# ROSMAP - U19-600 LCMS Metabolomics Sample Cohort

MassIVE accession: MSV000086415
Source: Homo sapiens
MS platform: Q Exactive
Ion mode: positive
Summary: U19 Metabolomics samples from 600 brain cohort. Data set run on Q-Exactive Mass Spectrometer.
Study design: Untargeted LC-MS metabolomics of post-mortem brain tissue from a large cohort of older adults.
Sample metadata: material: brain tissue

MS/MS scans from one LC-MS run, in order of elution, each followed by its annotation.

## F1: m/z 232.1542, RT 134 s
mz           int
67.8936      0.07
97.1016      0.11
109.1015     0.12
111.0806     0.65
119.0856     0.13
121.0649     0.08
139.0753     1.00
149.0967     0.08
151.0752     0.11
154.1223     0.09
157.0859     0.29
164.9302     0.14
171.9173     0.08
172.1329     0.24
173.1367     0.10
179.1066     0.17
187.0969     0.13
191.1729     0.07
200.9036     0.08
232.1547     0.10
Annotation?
Composition C11H22NO4+; not identified further. Confidence 1.00.
Peak formulas, by exact mass: 97.1016: C7H13+; 109.1015: C8H13+; 111.0806: C7H11O+; 119.0856: C9H11+; 121.0649: C8H9O+; 139.0753: C8H11O2+ loss of C3H11NO2; 149.0967: C10H13O+ loss of CH9NO3; 151.0752: C9H11O2+ loss of C2H11NO2; 154.1223: C9H16NO+ loss of C2H6O3; 157.0859: C8H13O3+ loss of C3H9NO; 172.1329: C9H18NO2+ loss of C2H4O2; 179.1066: C11H15O2+ loss of 2 H2O + NH3; 187.0969: C9H15O4+ loss of C2H7N; 232.1547: C11H22NO4+ precursor

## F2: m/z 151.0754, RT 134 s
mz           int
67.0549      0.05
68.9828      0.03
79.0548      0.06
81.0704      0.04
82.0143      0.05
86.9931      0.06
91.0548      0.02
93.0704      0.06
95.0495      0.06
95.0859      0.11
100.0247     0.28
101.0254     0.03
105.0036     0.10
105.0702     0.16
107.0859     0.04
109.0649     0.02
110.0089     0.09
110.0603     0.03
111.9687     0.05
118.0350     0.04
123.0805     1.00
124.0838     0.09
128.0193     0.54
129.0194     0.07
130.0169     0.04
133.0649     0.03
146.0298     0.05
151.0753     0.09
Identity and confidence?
Composition C9H11O2+; not identified further. Confidence 0.96.
Peak formulas, by exact mass: 67.0549: C5H7+ loss of C4H4O2; 79.0548: C6H7+ loss of C3H4O2; 81.0704: C6H9+ loss of C3H2O2; 93.0704: C7H9+ loss of C2H2O2; 95.0495: C6H7O+ loss of C3H4O; 95.0859: C7H11+ loss of C2O2; 105.0702: C8H9+ loss of CH2O2; 107.0859: C8H11+ loss of CO2; 123.0805: C8H11O+ loss of CO; 151.0753: C9H11O2+ precursor

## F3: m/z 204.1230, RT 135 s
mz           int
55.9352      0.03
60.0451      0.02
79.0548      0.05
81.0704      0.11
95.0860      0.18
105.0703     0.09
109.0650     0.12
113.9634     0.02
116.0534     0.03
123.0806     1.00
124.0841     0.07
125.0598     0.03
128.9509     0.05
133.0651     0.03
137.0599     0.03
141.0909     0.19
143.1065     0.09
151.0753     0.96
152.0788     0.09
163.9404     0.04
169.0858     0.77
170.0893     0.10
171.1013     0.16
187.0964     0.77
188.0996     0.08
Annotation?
Composition C9H18NO4+; not identified further. Confidence 1.00.
Peak formulas, by exact mass: 79.0548: C6H7+; 81.0704: C6H9+; 95.0860: C7H11+; 105.0703: C8H9+ loss of CH9NO4; 109.0650: C7H9O+ loss of C2H9NO3; 123.0806: C8H11O+ loss of CH7NO3; 141.0909: C8H13O2+ loss of CH5NO2; 143.1065: C8H15O2+ loss of CH3NO2; 151.0753: C9H11O2+ loss of 2 H2O + NH3; 169.0858: C9H13O3+ loss of H2O + NH3; 187.0964: C9H15O4+ loss of NH3

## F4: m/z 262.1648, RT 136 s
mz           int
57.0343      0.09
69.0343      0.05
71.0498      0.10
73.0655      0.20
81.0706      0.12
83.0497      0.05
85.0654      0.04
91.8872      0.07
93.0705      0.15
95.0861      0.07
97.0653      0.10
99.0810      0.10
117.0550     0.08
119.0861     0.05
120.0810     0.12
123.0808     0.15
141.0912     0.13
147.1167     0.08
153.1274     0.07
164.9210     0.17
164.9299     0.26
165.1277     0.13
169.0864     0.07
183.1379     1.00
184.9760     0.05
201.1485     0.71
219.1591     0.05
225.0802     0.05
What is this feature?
C12H24NO5+; most likely C12H20O5 as [M+NH4]+. No structure assigned. Confidence 0.92.
Peak formulas, by exact mass: 57.0343: C3H5O+; 69.0343: C4H5O+; 71.0498: C4H7O+; 73.0655: C4H9O+; 81.0706: C6H9+; 83.0497: C5H7O+; 85.0654: C5H9O+; 93.0705: C7H9+; 95.0861: C7H11+; 97.0653: C6H9O+; 99.0810: C6H11O+; 117.0550: C5H9O3+; 119.0861: C9H11+; 123.0808: C8H11O+; 141.0912: C8H13O2+; 147.1167: C11H15+; 153.1274: C10H17O+; 165.1277: C11H17O+ loss of CH7NO4; 169.0864: C9H13O3+ loss of C3H11NO2; 183.1379: C11H19O2+ loss of CH5NO3; 201.1485: C11H21O3+ loss of CH3NO2; 219.1591: C11H23O4+ loss of HNCO

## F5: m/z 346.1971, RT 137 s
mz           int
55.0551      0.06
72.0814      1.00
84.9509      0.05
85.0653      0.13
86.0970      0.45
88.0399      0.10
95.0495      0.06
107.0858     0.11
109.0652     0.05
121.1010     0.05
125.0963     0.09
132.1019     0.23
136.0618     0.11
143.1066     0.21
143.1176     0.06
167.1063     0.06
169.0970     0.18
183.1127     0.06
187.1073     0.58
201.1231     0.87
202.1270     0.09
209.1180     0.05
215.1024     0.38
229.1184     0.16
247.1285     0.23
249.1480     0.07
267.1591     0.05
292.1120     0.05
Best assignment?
C15H28N3O6+; most likely C15H27N3O6 as [M+H]+. No structure assigned. Confidence 0.95.
Peak formulas, by exact mass: 55.0551: C4H7+; 72.0814: C4H10N+; 85.0653: C5H9O+; 86.0970: C5H12N+; 88.0399: C3H6NO2+; 95.0495: C6H7O+; 107.0858: C8H11+; 109.0652: C7H9O+; 121.1010: C9H13+; 125.0963: C8H13O+; 132.1019: C6H14NO2+; 143.1066: C8H15O2+; 143.1176: C7H15N2O+; 167.1063: C10H15O2+; 169.0970: C8H13N2O2+; 183.1127: C9H15N2O2+; 187.1073: C8H15N2O3+; 201.1231: C9H17N2O3+; 209.1180: C12H17O3+; 215.1024: C9H15N2O4+; 229.1184: C10H17N2O4+; 247.1285: C10H19N2O5+ loss of C5H9NO
Chance of each structure for C15H27N3O6 [M+H]+: Val-Asp-Ile, CCC(C)C(NC(=O)C(CC(=O)O)NC(=O)C(N)C(C)C)C(=O)O (9%); Val-Asp-Leu, CC(C)CC(NC(=O)C(CC(=O)O)NC(=O)C(N)C(C)C)C(=O)O (7%); none of these (84%)

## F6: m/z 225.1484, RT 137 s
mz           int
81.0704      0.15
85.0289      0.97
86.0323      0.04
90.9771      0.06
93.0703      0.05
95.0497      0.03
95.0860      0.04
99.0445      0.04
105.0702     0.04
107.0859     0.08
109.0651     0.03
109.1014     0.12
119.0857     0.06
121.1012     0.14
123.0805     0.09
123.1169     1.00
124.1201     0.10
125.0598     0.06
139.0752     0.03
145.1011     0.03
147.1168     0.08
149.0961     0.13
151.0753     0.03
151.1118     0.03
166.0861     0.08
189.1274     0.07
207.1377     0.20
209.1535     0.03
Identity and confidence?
Composition C13H21O3+; not identified further. Confidence 1.00.
Peak formulas, by exact mass: 81.0704: C6H9+; 85.0289: C4H5O2+; 93.0703: C7H9+; 95.0860: C7H11+; 99.0445: C5H7O2+; 105.0702: C8H9+; 107.0859: C8H11+; 109.1014: C8H13+; 119.0857: C9H11+; 121.1012: C9H13+; 123.0805: C8H11O+; 123.1169: C9H15+; 125.0598: C7H9O2+; 147.1168: C11H15+ loss of C2H6O3; 149.0961: C10H13O+ loss of C3H8O2; 189.1274: C13H17O+ loss of 2 H2O; 207.1377: C13H19O2+ loss of H2O

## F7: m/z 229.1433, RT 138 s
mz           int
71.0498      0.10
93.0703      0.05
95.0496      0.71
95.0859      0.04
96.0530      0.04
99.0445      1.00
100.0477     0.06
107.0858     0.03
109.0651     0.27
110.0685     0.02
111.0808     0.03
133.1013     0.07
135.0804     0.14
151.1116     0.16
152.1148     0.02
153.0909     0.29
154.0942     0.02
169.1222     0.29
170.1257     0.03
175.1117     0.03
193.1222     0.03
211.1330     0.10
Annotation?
C12H21O4+; most likely C12H20O4 as [M+H]+. No structure assigned. Confidence 0.96.
Peak formulas, by exact mass: 71.0498: C4H7O+; 93.0703: C7H9+; 95.0496: C6H7O+; 95.0859: C7H11+; 99.0445: C5H7O2+; 109.0651: C7H9O+; 133.1013: C10H13+ loss of C2H8O4; 135.0804: C9H11O+ loss of C3H10O3; 151.1116: C10H15O+ loss of C2H6O3; 153.0909: C9H13O2+ loss of C3H8O2; 169.1222: C10H17O2+ loss of C2H4O2; 211.1330: C12H19O3+ loss of H2O

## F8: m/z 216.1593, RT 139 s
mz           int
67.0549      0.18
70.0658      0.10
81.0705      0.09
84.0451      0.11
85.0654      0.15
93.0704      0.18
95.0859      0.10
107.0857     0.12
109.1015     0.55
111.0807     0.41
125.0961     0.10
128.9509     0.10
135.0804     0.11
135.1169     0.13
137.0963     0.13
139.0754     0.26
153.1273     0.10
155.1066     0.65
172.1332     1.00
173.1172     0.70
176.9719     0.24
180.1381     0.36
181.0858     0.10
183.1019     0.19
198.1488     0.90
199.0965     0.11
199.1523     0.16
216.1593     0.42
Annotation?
C11H22NO3+; most likely C11H21NO3 as [M+H]+. No structure assigned. Confidence 0.74.
Peak formulas, by exact mass: 67.0549: C5H7+; 70.0658: C4H8N+; 81.0705: C6H9+; 84.0451: C4H6NO+; 85.0654: C5H9O+; 93.0704: C7H9+; 95.0859: C7H11+; 107.0857: C8H11+; 109.1015: C8H13+; 111.0807: C7H11O+; 125.0961: C8H13O+ loss of C3H9NO2; 135.0804: C9H11O+ loss of C2H11NO2; 135.1169: C10H15+ loss of CH7NO3; 137.0963: C9H13O+ loss of C2H9NO2; 139.0754: C8H11O2+ loss of C3H11NO; 153.1273: C10H17O+ loss of CH5NO2; 155.1066: C9H15O2+ loss of C2H7NO; 172.1332: C9H18NO2+ loss of C2H4O; 173.1172: C9H17O3+ loss of C2H5N; 180.1381: C11H18NO+ loss of 2 H2O; 198.1488: C11H20NO2+ loss of H2O; 216.1593: C11H22NO3+ precursor

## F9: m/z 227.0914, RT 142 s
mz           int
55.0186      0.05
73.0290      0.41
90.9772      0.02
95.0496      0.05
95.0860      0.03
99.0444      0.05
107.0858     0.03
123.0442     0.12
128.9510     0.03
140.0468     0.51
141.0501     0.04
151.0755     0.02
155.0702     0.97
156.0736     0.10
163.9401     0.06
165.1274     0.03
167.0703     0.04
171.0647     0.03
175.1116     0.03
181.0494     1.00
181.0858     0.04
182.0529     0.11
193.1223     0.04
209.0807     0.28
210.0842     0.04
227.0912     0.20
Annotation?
C11H15O5+; most likely C11H14O5 as [M+H]+. No structure assigned. Confidence 0.99.
Peak formulas, by exact mass: 55.0186: C3H3O+; 73.0290: C3H5O2+; 95.0496: C6H7O+; 99.0444: C5H7O2+; 123.0442: C7H7O2+; 140.0468: C7H8O3+•; 155.0702: C8H11O3+ loss of C3H4O2; 181.0494: C9H9O4+ loss of C2H6O; 181.0858: C10H13O3+ loss of CH2O2; 209.0807: C11H13O4+ loss of H2O; 227.0912: C11H15O5+ precursor
Chance of each structure for C11H14O5 [M+H]+: COc1cc(C(=O)CCO)cc(OC)c1O (44%); COc1cc(C(=O)CCO)cc(CO)c1O (3%); none of these (53%)

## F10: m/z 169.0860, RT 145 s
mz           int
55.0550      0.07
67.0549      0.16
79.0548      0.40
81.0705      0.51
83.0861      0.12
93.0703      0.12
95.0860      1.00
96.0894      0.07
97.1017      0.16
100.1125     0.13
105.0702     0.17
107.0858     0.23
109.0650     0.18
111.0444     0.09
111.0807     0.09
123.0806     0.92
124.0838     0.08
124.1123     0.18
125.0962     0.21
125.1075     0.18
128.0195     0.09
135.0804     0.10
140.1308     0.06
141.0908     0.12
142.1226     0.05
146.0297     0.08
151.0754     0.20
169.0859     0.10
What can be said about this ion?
Composition C9H13O3+; not identified further. Confidence 1.00.
Peak formulas, by exact mass: 55.0550: C4H7+; 67.0549: C5H7+; 79.0548: C6H7+ loss of C3H6O3; 81.0705: C6H9+ loss of C3H4O3; 83.0861: C6H11+ loss of C3H2O3; 93.0703: C7H9+ loss of C2H4O3; 95.0860: C7H11+ loss of C2H2O3; 97.1017: C7H13+ loss of C2O3; 105.0702: C8H9+ loss of CH2O2 + H2O; 107.0858: C8H11+ loss of CH2O3; 109.0650: C7H9O+ loss of C2H4O2; 111.0444: C6H7O2+ loss of C3H6O; 111.0807: C7H11O+ loss of C2H2O2; 123.0806: C8H11O+ loss of CH2O2; 125.0962: C8H13O+ loss of CO2; 141.0908: C8H13O2+ loss of CO; 151.0754: C9H11O2+ loss of H2O; 169.0859: C9H13O3+ precursor

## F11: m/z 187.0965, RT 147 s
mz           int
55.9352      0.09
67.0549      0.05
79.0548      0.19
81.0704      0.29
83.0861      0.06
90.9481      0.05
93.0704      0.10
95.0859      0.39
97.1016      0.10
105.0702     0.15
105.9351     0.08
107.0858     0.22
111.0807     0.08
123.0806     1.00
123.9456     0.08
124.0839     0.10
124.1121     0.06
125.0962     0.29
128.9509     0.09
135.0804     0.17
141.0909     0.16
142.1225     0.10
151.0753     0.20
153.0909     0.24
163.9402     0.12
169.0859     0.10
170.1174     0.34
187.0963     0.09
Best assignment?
Composition C9H15O4+; not identified further. Confidence 1.00.
Peak formulas, by exact mass: 67.0549: C5H7+; 79.0548: C6H7+; 81.0704: C6H9+; 83.0861: C6H11+; 93.0704: C7H9+ loss of C2H6O4; 95.0859: C7H11+ loss of C2H4O4; 97.1016: C7H13+ loss of C2H2O4; 105.0702: C8H9+ loss of CH6O4; 107.0858: C8H11+ loss of CH4O4; 111.0807: C7H11O+ loss of C2H4O3; 123.0806: C8H11O+ loss of CH2O2 + H2O; 125.0962: C8H13O+ loss of CH2O3; 141.0909: C8H13O2+ loss of CH2O2; 151.0753: C9H11O2+ loss of 2 H2O; 169.0859: C9H13O3+ loss of H2O; 187.0963: C9H15O4+ precursor

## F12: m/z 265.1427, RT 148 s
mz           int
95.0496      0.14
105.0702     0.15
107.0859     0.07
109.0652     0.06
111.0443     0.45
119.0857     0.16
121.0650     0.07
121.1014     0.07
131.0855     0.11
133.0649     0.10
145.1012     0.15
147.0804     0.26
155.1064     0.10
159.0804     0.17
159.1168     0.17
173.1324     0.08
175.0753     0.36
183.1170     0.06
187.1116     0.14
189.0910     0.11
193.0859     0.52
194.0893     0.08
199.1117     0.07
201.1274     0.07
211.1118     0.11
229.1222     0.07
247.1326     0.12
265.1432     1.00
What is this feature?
Composition C15H21O4+; not identified further. Confidence 1.00.
Peak formulas, by exact mass: 95.0496: C6H7O+; 105.0702: C8H9+; 107.0859: C8H11+; 109.0652: C7H9O+; 111.0443: C6H7O2+; 119.0857: C9H11+; 121.0650: C8H9O+; 121.1014: C9H13+; 131.0855: C10H11+; 133.0649: C9H9O+; 145.1012: C11H13+; 147.0804: C10H11O+; 155.1064: C9H15O2+; 159.0804: C11H11O+; 159.1168: C12H15+; 173.1324: C13H17+ loss of C2H4O4; 175.0753: C11H11O2+ loss of C4H10O2; 183.1170: C14H15+ loss of CH6O4; 187.1116: C13H15O+ loss of C2H6O3; 189.0910: C12H13O2+ loss of C3H8O2; 193.0859: C11H13O3+ loss of C4H8O; 199.1117: C14H15O+ loss of CH6O3; 201.1274: C14H17O+ loss of CH2O2 + H2O; 211.1118: C15H15O+ loss of 3 H2O; 229.1222: C15H17O2+ loss of 2 H2O; 247.1326: C15H19O3+ loss of H2O; 265.1432: C15H21O4+ precursor

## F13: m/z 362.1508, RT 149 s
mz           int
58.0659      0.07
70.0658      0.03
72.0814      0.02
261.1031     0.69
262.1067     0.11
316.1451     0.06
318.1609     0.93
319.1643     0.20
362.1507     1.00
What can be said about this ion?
[M+H]+ of C18H20FN3O4: Levofloxacin, CC1COc2c(N3CCN(C)CC3)c(F)cc3c(=O)c(C(=O)O)cn1c23. Confidence 0.92.
Peak formulas, by exact mass: 58.0659: C3H8N+; 318.1609: C17H21FN3O2+ loss of CO2; 362.1507: C18H21FN3O4+ precursor
Chance of each structure for C18H20FN3O4 [M+H]+: Levofloxacin, CC1COc2c(N3CCN(C)CC3)c(F)cc3c(=O)c(C(=O)O)cn1c23 (92%); none of these (8%)

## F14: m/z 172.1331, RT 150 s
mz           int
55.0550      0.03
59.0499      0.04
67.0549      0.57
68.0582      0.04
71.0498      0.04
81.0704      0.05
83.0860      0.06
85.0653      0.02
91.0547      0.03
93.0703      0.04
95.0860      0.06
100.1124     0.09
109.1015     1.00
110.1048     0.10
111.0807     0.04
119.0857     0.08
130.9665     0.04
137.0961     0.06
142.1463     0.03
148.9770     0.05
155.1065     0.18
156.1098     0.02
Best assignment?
C9H18NO2+; most likely C9H14O2 as [M+NH4]+. No structure assigned. Confidence 0.95.
Peak formulas, by exact mass: 59.0499: C3H7O+; 67.0549: C5H7+; 81.0704: C6H9+ loss of C3H9NO2; 83.0860: C6H11+ loss of C3H7NO2; 95.0860: C7H11+ loss of C2H7NO2; 109.1015: C8H13+ loss of CH5NO2; 119.0857: C9H11+ loss of 2 H2O + NH3; 137.0961: C9H13O+ loss of H2O + NH3; 155.1065: C9H15O2+ loss of NH3

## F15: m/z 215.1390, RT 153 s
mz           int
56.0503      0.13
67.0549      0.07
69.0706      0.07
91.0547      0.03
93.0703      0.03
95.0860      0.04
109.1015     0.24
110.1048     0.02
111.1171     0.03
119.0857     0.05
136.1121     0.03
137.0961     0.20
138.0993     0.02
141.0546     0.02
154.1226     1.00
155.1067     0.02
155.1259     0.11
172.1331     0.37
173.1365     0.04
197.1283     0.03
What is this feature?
Composition C10H19N2O3+; not identified further. Confidence 1.00.
Peak formulas, by exact mass: 56.0503: C3H6N+; 67.0549: C5H7+; 69.0706: C5H9+; 109.1015: C8H13+; 119.0857: C9H11+ loss of CH8N2O3; 137.0961: C9H13O+ loss of CH6N2O2; 154.1226: C9H16NO+ loss of CH3NO2; 172.1331: C9H18NO2+ loss of HNCO

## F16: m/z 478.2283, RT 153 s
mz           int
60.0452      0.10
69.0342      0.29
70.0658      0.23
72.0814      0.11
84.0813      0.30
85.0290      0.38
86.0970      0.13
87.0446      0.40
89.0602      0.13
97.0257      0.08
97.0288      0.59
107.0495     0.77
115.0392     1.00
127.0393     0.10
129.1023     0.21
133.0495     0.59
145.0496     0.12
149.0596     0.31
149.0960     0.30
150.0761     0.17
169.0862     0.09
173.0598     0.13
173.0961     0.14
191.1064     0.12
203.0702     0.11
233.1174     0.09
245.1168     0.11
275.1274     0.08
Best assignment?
Composition C21H36NO11+; not identified further. Likely class: Fatty Acyls. Confidence 1.00.
Peak formulas, by exact mass: 69.0342: C4H5O+; 85.0290: C4H5O2+; 87.0446: C4H7O2+; 89.0602: C4H9O2+; 97.0288: C5H5O2+; 107.0495: C7H7O+; 115.0392: C5H7O3+; 127.0393: C6H7O3+; 133.0495: C5H9O4+; 145.0496: C6H9O4+; 149.0596: C9H9O2+; 149.0960: C10H13O+; 150.0761: C5H12NO4+; 169.0862: C9H13O3+; 173.0598: C11H9O2+; 173.0961: C12H13O+; 191.1064: C12H15O2+; 203.0702: C12H11O3+; 233.1174: C14H17O3+; 245.1168: C15H17O3+

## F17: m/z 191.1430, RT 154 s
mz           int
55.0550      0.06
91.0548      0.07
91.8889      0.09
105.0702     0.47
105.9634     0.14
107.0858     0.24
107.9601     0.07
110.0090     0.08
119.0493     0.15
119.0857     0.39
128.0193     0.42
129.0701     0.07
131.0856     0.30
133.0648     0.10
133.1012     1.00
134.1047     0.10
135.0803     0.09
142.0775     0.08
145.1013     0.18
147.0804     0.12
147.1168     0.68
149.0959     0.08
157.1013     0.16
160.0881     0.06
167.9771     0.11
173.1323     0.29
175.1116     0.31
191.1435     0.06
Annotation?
Composition C13H19O+; not identified further. Confidence 1.00.
Peak formulas, by exact mass: 55.0550: C4H7+; 91.0548: C7H7+; 105.0702: C8H9+ loss of C5H10O; 107.0858: C8H11+ loss of C5H8O; 119.0493: C8H7O+ loss of C5H12; 119.0857: C9H11+ loss of C4H8O; 129.0701: C10H9+ loss of C3H10O; 131.0856: C10H11+ loss of C3H8O; 133.0648: C9H9O+ loss of C4H10; 133.1012: C10H13+ loss of C3H6O; 135.0803: C9H11O+ loss of C4H8; 145.1013: C11H13+ loss of C2H6O; 147.0804: C10H11O+ loss of C3H8; 147.1168: C11H15+ loss of C2H4O; 149.0959: C10H13O+ loss of C3H6; 157.1013: C12H13+ loss of CH6O; 173.1323: C13H17+ loss of H2O; 175.1116: C12H15O+ loss of CH4; 191.1435: C13H19O+ precursor

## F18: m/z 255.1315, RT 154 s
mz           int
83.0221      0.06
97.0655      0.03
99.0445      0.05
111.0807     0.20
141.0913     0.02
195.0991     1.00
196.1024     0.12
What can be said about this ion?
Unknown.

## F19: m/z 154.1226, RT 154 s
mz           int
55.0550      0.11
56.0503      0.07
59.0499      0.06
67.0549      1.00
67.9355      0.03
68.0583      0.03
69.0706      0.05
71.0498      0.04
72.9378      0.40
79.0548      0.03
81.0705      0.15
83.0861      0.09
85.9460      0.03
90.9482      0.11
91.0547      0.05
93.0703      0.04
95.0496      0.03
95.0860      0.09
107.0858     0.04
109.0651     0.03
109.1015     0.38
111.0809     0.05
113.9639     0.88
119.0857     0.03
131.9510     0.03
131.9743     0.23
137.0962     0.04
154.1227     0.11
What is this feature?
Composition C9H16NO+; not identified further. Confidence 0.99.
Peak formulas, by exact mass: 55.0550: C4H7+ loss of C5H9NO; 56.0503: C3H6N+ loss of C6H10O; 59.0499: C3H7O+ loss of C6H9N; 67.0549: C5H7+ loss of C4H9NO; 69.0706: C5H9+ loss of C4H7NO; 81.0705: C6H9+ loss of C3H7NO; 83.0861: C6H11+ loss of C3H5NO; 91.0547: C7H7+ loss of C2H9NO; 93.0703: C7H9+ loss of C2H7NO; 95.0860: C7H11+ loss of C2H5NO; 107.0858: C8H11+ loss of CH5NO; 109.1015: C8H13+ loss of CH3NO; 111.0809: C7H11O+ loss of C2H5N; 137.0962: C9H13O+ loss of NH3; 154.1227: C9H16NO+ precursor

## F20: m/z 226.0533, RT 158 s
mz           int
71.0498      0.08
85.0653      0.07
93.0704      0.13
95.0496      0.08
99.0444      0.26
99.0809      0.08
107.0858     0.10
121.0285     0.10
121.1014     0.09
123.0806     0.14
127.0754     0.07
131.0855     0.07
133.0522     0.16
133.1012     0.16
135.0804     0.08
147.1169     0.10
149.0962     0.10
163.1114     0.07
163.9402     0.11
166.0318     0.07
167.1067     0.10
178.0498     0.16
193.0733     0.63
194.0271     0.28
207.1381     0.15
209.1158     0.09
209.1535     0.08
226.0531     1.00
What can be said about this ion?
Best formula C10H11NO3S as [M+H]+; not identified further.
Peak formulas, by exact mass: 71.0498: C4H7O+; 85.0653: C5H9O+; 93.0704: C7H9+; 95.0496: C6H7O+; 99.0444: C5H7O2+; 107.0858: C8H11+; 121.0285: C7H5O2+; 123.0806: C8H11O+; 127.0754: C7H11O2+ loss of C3HNOS; 131.0855: C10H11+ loss of HNO3S; 133.0522: C8H7NO+•; 135.0804: C9H11O+ loss of CHNO2S; 166.0318: C8H8NOS+ loss of C2H4O2; 178.0498: C9H8NO3+ loss of CH4S; 193.0733: C10H11NO3+•; 194.0271: C9H8NO2S+ loss of CH4O; 226.0531: C10H12NO3S+ precursor
